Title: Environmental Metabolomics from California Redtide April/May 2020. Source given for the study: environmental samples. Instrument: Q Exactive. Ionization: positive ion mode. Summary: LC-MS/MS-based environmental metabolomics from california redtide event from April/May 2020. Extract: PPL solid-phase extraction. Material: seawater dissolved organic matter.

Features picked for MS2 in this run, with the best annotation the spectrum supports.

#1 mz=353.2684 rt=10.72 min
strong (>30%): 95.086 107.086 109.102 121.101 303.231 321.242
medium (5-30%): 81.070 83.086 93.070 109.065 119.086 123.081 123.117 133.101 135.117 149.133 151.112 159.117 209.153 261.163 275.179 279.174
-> The ion is C21H37O4+.
Peak assignments: m/z 81.070 C6H9+ | m/z 83.086 C6H11+ | m/z 93.070 C7H9+ | m/z 95.086 C7H11+ | m/z 107.086 C8H11+ | m/z 109.065 C7H9O+ | m/z 109.102 C8H13+ | m/z 119.086 C9H11+ | m/z 123.117 C9H15+ | m/z 135.117 C10H15+ | m/z 149.133 C11H17+ | m/z 151.112 C10H15O+ | m/z 159.117 C12H15+ (C9H22O4 lost) | m/z 209.153 C13H21O2+ (C8H16O2 lost) | m/z 303.231 C20H31O2+ (CH6O2 lost) | m/z 321.242 C20H33O3+ (CH4O lost)

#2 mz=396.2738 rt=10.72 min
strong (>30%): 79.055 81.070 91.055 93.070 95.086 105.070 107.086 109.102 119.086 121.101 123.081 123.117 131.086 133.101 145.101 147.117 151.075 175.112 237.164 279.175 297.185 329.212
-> C22H38NO5+; most likely C22H34O5 as [M+NH4]+. No structure assigned.
Peak assignments: m/z 79.055 C6H7+ | m/z 81.070 C6H9+ | m/z 91.055 C7H7+ | m/z 93.070 C7H9+ | m/z 95.086 C7H11+ | m/z 105.070 C8H9+ | m/z 107.086 C8H11+ | m/z 109.102 C8H13+ | m/z 119.086 C9H11+ | m/z 123.117 C9H15+ | m/z 131.086 C10H11+ | m/z 145.101 C11H13+ | m/z 147.117 C11H15+ | m/z 151.075 C9H11O2+ | m/z 175.112 C12H15O+ | m/z 279.175 C20H23O+ (C2H15NO4 lost) | m/z 297.185 C20H25O2+ (C2H13NO3 lost) | m/z 329.212 C21H29O3+ (CH9NO2 lost)

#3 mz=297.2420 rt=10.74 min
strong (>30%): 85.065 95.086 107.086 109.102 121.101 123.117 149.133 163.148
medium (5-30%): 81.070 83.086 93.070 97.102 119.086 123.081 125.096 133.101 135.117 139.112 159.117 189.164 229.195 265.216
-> The ion is C18H33O3+.
Peak assignments: m/z 81.070 C6H9+ | m/z 83.086 C6H11+ | m/z 85.065 C5H9O+ | m/z 93.070 C7H9+ | m/z 95.086 C7H11+ | m/z 97.102 C7H13+ | m/z 107.086 C8H11+ (C10H22O3 lost) | m/z 109.102 C8H13+ (C10H20O3 lost) | m/z 119.086 C9H11+ (C9H22O3 lost) | m/z 123.117 C9H15+ (C9H18O3 lost) | m/z 125.096 C8H13O+ (C10H20O2 lost) | m/z 135.117 C10H15+ (C8H18O3 lost) | m/z 139.112 C9H15O+ (C9H18O2 lost) | m/z 149.133 C11H17+ (C7H16O3 lost) | m/z 159.117 C12H15+ (C6H18O3 lost) | m/z 163.148 C12H19+ (C6H14O3 lost) | m/z 229.195 C17H25+ (CH8O3 lost) | m/z 265.216 C17H29O2+ (CH4O lost)

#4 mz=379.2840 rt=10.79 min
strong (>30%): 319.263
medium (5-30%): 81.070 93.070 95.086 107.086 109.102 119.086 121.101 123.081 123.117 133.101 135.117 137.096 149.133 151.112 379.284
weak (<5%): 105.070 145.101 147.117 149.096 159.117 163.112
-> The ion is C23H39O4+.
Peak assignments: m/z 81.070 C6H9+ | m/z 93.070 C7H9+ | m/z 95.086 C7H11+ | m/z 107.086 C8H11+ | m/z 109.102 C8H13+ | m/z 119.086 C9H11+ | m/z 123.117 C9H15+ | m/z 135.117 C10H15+ | m/z 137.096 C9H13O+ | m/z 147.117 C11H15+ | m/z 149.133 C11H17+ | m/z 151.112 C10H15O+ | m/z 319.263 C21H35O2+ (C2H4O2 lost) | m/z 379.284 C23H39O4+ precursor

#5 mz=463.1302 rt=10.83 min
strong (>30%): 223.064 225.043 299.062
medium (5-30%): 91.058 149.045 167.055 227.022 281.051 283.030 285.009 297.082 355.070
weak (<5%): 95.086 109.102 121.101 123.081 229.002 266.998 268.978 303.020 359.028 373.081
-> Level 2: C23H25F3N2O5S | [M+H-2H2O]+ | CC1CN(c2ccc(OC(F)(F)F)cc2)CC(C)N1S(=O)(=O)c1cccc2c1CC(C(=O)O)C2.
Peak assignments: m/z 91.058 C4H11S+ | m/z 281.051 C16H11NO2S+• | m/z 283.030 C15H9NO3S+• | m/z 297.082 C20H10FN2+ (C3H12F2O3S lost) | m/z 299.062 C16H13NO3S+• | m/z 303.020 C15H6F3N2S+ (C8H16O3 lost) | m/z 355.070 C19H10F3N2O2+ (C4H12OS lost) | m/z 373.081 C19H12F3N2O3+ (C4H10S lost)
